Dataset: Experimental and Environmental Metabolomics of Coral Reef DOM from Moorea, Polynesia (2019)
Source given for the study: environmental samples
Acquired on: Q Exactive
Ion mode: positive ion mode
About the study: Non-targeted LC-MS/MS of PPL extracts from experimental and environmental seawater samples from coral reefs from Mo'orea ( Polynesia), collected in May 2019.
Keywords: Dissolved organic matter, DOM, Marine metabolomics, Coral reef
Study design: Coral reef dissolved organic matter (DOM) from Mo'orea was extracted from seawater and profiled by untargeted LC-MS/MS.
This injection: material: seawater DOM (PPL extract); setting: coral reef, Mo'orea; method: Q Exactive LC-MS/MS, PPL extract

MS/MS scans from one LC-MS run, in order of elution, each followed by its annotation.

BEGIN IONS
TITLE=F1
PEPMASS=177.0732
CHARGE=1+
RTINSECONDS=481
177.0732 999 C11H13S+ (precursor)
162.0498 400 C10H10S+•
159.0806 107
131.0856 75 C10H11+
159.1169 70
119.0855 39 C9H11+
107.0856 39 C8H11+
135.1168 35
133.1011 35 C10H13+
144.0934 34
149.0961 31
93.0699 28 C7H9+
121.1012 25
135.0804 23
END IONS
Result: Ion formula C11H13S+; adduct and structure open. May be an in-source fragment.

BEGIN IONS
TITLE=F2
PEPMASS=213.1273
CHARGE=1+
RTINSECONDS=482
213.1276 999 C15H17O+ (precursor)
171.0806 197 C12H11O+
198.1040 157 C14H14O+•
107.0856 81 C8H11+
121.0649 80 C8H9O+
185.0963 78 C13H13O+
185.1324 73 C14H17+
195.1169 72 C15H15+
172.0883 62 C12H12O+•
93.0699 61 C7H9+
135.1169 55
111.0804 54 C7H11O+
195.1379 50
157.1014 49 C12H13+
END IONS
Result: Ion formula C15H17O+; adduct and structure open. May be an in-source fragment.

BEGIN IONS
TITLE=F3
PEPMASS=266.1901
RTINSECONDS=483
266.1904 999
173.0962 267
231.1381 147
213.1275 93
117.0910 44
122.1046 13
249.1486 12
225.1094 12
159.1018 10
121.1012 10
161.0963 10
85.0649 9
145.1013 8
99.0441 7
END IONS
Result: Unassigned.

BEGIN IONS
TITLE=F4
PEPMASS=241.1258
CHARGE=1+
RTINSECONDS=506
165.0733 999 C10H13S+
241.1252 801 C13H21O2S+ (precursor)
131.0856 690 C10H11+
121.1012 528 C9H13+
111.0805 501 C7H11O+
213.1308 488 C12H21OS+
161.1326 482 C12H17+
129.0734 386 C7H13S+
139.0577 373 C8H11S+
129.0909 331 C7H13O2+
195.1203 329 C12H19S+
205.1047 277 C13H17S+
83.0857 263 C6H11+
123.0805 191
END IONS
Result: Ion formula C13H21O2S+; adduct and structure open.

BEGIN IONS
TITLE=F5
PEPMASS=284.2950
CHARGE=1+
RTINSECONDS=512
127.1117 999 C8H15O+
284.2943 371 C18H38NO+ (precursor)
158.1904 152 C10H24N+
85.0649 66 C5H9O+
267.1618 34
205.1257 31
91.0542 20
END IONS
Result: Ion formula C18H38NO+; adduct and structure open.

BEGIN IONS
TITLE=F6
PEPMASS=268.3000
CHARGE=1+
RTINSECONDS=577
268.2989 999 C18H38N+ (precursor)
156.1748 723 C10H22N+
84.0809 168 C5H10N+
95.0856 164 C7H11+
211.2058 108
109.1013 106 C8H13+
85.1013 91 C6H13+
81.0701 90 C6H9+
123.1169 57 C9H15+
97.1013 51 C7H13+
111.1169 41 C8H15+
154.1592 39 C10H20N+
83.0857 34 C6H11+
155.1671 32
END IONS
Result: Ion formula C18H38N+; adduct and structure open.

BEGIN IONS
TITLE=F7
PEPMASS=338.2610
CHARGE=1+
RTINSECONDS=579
302.2848 999 C21H36N+
91.0543 806 C7H7+
210.2218 349 C14H28N+
246.1985 105 C14H29ClN+
89.0598 50
303.1971 43
212.2374 41 C14H30N+
95.0856 40
109.1012 39
320.2417 35
107.0855 34
183.1019 31
165.0911 30
85.0649 30
END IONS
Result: Ion formula C21H37ClN+; adduct and structure open. Likely class: Benzene and substituted derivatives.

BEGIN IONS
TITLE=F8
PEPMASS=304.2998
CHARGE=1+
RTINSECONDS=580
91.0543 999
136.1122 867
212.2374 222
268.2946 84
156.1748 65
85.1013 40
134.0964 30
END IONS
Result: Unknown.

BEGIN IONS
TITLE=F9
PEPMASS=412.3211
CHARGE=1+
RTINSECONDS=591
412.3169 999 C27H42NO2+ (precursor)
91.0543 284 C7H7+
320.2587 203 C20H34NO2+
99.0441 171 C5H7O2+
107.0856 156 C8H11+
93.0699 135 C7H9+
167.1068 123 C10H15O2+
394.3086 122
394.3486 119
109.0649 117 C7H9O+
95.0855 115 C7H11+
121.1013 104 C9H13+
123.0805 100
153.0911 100 C9H13O2+
END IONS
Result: Best ion formula, uncertain: C27H42NO2+.

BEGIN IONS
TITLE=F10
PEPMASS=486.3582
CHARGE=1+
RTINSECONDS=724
163.0755 999 C10H11O2+
105.0336 587 C7H5O+
95.0492 22
END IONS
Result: Best ion formula, uncertain: C30H48NO4+.

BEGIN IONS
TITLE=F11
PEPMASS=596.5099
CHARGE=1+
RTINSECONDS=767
89.0598 999
133.0861 524
85.1014 179 C6H13+
177.1125 169
579.4835 129 C32H67O8+
327.2012 97 C14H31O8+
97.1012 85 C7H13+
341.3425 55
87.0445 52 C4H7O2+
117.0915 49 C6H13O2+
83.0860 47 C6H11+
310.3127 43
111.1170 35
221.1394 32
END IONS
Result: Ion C32H70NO8+, likely [M+NH4]+ of C32H66O8; structure open. Likely class: Organooxygen compounds.
Chance of each structure for C32H66O8 [M+NH4]+: CCCCCCCCCCCCCCCCCCOCCOCCOCCOCCOCCOCCOCCO (51%); other (49%)
